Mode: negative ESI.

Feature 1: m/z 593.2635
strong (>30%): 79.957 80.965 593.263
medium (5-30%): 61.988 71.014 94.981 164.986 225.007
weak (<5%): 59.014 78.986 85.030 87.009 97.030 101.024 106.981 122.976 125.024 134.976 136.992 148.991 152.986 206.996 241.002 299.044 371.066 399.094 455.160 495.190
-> Peaks explained: 225.007 C6H9O7S-, 94.981 CH3O3S-, 80.965 HO3S-. Ion formula C27H45O12S-; adduct and structure open. Collision energy 27.5.

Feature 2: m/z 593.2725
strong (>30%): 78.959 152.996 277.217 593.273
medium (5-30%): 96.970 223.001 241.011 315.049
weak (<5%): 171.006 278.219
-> [M-H]- of LPI 18:3, C27H47O12P (rule-based lipid annotation). Collision energy 27.5.

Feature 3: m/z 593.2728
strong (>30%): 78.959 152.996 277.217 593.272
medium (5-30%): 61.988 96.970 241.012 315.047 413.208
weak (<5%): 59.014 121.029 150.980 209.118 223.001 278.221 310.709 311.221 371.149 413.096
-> Fragment formulas: 152.996 C3H6O5P-, 78.959 O3P-. [M-H]- of LPI 18:3, C27H47O12P (rule-based lipid annotation). The chain is known only by its carbons and double bonds. Collision energy 27.5.

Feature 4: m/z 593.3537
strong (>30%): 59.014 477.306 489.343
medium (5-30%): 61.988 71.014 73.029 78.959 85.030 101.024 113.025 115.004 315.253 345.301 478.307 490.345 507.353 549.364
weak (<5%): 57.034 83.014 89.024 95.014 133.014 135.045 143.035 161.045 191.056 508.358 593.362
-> Fragments: 489.343 C26H49O8-, 101.024 C4H5O3-, 71.014 C3H3O2-, 59.014 C2H3O2-. C29H53O12-; most likely C29H54O12 as [M-H]-. No structure assigned. Collision energy 27.5.

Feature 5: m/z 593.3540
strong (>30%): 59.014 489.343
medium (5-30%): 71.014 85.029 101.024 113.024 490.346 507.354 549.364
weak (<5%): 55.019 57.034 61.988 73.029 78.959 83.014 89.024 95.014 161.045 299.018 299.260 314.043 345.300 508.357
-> C29H53O12-; most likely C29H54O12 as [M-H]-. No structure assigned. Collision energy 27.5.

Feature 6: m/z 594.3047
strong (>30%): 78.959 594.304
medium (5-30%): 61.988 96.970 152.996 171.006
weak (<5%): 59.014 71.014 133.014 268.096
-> No annotation. Collision energy 27.5.

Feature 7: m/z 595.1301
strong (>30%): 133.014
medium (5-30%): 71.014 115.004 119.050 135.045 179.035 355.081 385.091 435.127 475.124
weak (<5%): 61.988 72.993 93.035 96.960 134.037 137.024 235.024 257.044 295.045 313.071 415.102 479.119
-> Ion formula C26H27O16-; adduct and structure open. Collision energy 27.5.

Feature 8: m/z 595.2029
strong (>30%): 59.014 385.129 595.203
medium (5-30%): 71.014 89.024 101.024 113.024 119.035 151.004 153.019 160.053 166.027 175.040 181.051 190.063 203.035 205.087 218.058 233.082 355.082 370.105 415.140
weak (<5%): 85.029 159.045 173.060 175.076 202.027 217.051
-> C28H35O14-; most likely C28H36O14 as [M-H]-. No structure assigned. Collision energy 27.5.

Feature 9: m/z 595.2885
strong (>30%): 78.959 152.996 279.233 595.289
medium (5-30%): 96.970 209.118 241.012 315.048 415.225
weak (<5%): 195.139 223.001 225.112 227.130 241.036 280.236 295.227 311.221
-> LPI 18:2, C27H49O12P, [M-H]-; lysophosphatidylinositol by its class-specific fragments. The chain is known only by its carbons and double bonds. Collision energy 27.5.

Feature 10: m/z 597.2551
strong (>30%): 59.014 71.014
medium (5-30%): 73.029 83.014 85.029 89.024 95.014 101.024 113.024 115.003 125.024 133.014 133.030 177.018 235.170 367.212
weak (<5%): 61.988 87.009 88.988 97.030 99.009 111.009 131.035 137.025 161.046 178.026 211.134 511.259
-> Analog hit: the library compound | C=C1CCC2C(C)(COC3OC(COC(=O)CC(=O)O)C(O)C(O)C3O)CCCC2(C)C1CCC1=CCOC1=O | [M-H]- | delta +31.9898 | +O2. So [M-H]- of C29H42O13. The link is tentative. Collision energy 27.5.

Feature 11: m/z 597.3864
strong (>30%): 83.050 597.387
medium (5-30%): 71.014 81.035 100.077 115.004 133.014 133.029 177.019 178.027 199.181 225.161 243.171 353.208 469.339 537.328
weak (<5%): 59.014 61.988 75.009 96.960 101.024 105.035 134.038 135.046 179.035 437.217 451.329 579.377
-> Main product ions: 225.161 C12H21N2O2-, 177.019 C9H5O4-, 133.029 C8H5O2-, 133.014 C4H5O5-, 83.050 C5H7O-, 81.035 C5H5O-. Ion formula C30H53N4O8-; adduct and structure open. Collision energy 27.5.

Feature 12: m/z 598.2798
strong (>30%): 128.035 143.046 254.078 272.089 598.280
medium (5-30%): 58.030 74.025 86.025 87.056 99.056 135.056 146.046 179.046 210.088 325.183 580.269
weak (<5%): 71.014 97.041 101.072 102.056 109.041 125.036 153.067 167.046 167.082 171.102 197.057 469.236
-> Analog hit: 14,15-LTC4 (LMFA03020031) | CCCCCC(O)C(C=CC=CC=CCC=CCCCC(=O)O)SCC(N=C(O)CCC(N)C(=O)O)C(O)=NCC(=O)O | [M-H]- | delta -26.0157 | -C2H2. That gives C28H45N3O9S ([M-H]-). Most simply C2H2 fewer, position undetermined. The formula is firmer than the structure. Collision energy 27.5.

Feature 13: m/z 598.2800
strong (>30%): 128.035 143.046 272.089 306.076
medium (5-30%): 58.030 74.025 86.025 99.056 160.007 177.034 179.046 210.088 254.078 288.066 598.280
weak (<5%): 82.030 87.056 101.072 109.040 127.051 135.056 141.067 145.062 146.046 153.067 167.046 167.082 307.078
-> Level 3: related to the [M-H]- ion of 14,15-LTC4 (LMFA03020031), CCCCCC(O)C(C=CC=CC=CCC=CCCCC(=O)O)SCC(N=C(O)CCC(N)C(=O)O)C(O)=NCC(=O)O, with -C2H2 (-26.0157 Da). Formula C28H45N3O9S, [M-H]-. Suggests C2H2 fewer. The scaffold is a hypothesis. Collision energy 27.5.

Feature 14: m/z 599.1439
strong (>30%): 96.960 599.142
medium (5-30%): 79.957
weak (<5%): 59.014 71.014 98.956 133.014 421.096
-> C26H31O14S-; most likely C26H32O14S as [M-H]-. No structure assigned. Collision energy 27.5.

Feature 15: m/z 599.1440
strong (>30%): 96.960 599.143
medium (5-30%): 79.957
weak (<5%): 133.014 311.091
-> C26H31O14S-; most likely C26H32O14S as [M-H]-. No structure assigned. Collision energy 27.5.

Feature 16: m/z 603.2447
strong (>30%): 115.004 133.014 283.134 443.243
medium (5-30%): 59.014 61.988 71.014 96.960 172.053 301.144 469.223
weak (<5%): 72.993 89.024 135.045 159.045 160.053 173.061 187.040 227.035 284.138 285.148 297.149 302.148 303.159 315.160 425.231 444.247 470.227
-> Fragments: 133.014 C4H5O5-, 115.004 C4H3O4-, 71.014 C3H3O2-, 59.014 C2H3O2-. C31H39O12-; most likely C31H40O12 as [M-H]-. No structure assigned. Collision energy 27.5.

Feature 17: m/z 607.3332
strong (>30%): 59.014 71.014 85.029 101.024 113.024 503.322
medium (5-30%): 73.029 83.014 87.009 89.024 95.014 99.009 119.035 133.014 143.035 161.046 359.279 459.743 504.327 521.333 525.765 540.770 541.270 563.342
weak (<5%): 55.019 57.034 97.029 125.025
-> C29H51O13-; most likely C29H52O13 as [M-H]-. No structure assigned. Collision energy 27.5.

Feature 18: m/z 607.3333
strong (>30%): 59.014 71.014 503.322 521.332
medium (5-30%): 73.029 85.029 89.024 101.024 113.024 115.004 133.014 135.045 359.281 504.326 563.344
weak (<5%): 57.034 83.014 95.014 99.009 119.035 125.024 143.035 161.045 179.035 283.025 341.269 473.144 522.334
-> C29H51O13-; most likely C29H52O13 as [M-H]-. No structure assigned. Collision energy 27.5.

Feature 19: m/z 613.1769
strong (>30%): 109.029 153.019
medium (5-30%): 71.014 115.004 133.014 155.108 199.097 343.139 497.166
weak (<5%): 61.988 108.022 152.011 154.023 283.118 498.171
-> Assigned ions: 153.019 C7H5O4-, 115.004 C4H3O4-, 109.029 C6H5O2-. C27H33O16-; most likely C27H34O16 as [M-H]-. No structure assigned. Collision energy 27.5.

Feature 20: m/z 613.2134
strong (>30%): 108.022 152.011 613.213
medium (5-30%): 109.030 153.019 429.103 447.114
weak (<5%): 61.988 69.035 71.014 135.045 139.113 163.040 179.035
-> C28H37O15-; most likely C28H38O15 as [M-H]-. No structure assigned. Collision energy 27.5.
Ranked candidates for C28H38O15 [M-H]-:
  C=CC(C)(O)CCC=C(C)C(=O)OC(=O)c1cc(OC2OC(CO)C(O)C(O)C2OC2OCC(O)(CO)C2O)ccc1O, p=0.17
  C=CC(C)(O)CCC=C(C)C(=O)OCC1(O)COC(OC2C(Oc3ccc(O)c(C(=O)O)c3)OC(CO)C(O)C2O)C1O (in silico), p=0.09
  none of these, p=0.74

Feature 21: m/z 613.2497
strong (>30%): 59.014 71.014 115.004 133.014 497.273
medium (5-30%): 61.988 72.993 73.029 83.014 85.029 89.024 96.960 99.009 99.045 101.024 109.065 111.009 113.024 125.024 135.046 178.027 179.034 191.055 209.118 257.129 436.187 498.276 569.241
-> Ion formula C29H41O14-; adduct and structure open. Collision energy 27.5.

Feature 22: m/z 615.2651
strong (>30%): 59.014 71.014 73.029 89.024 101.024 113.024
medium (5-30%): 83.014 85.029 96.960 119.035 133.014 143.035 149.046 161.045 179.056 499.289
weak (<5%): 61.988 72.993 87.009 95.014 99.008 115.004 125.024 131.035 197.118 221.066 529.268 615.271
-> C29H43O14-; most likely C29H44O14 as [M-H]-. No structure assigned. Collision energy 27.5.

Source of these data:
Species named by the depositors: Solanum nigrum
MS platform: Q Exactive
Study: Reference metabolome of Solanum nigrum, several tissues, redundant spectra removed
